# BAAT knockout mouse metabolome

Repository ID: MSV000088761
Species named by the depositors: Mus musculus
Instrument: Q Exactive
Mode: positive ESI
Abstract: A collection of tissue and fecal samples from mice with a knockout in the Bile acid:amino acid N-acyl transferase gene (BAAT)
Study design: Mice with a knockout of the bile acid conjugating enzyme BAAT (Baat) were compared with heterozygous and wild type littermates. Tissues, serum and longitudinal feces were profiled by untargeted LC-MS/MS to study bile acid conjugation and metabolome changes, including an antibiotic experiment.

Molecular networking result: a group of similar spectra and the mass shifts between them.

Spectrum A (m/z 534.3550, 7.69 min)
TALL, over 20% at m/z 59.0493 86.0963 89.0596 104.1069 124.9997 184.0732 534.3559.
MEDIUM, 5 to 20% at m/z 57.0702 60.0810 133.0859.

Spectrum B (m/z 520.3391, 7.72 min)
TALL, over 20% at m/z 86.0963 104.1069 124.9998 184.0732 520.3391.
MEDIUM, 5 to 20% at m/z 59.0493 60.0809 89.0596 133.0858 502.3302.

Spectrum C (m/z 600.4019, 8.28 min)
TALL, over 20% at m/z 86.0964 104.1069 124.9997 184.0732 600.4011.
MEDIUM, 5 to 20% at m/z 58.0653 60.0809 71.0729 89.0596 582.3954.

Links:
C - B: 80.0628 (+C6H8)
A - B: 14.0159 (+CH2)

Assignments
C: Fragments are those of a lysophosphatidylcholine. Mass fits LPC 24:4, C32H58NO7P, as [M+H]+. Double-bond position and branching are not determined.
B: LPC 18:2, C26H50NO7P, [M+H]+; lysophosphatidylcholine by its class-specific fragments. The chain is known only by its carbons and double bonds.
A: Lipid: LPC 19:2 (C27H52NO7P, [M+H]+). Double-bond position and branching are not determined.
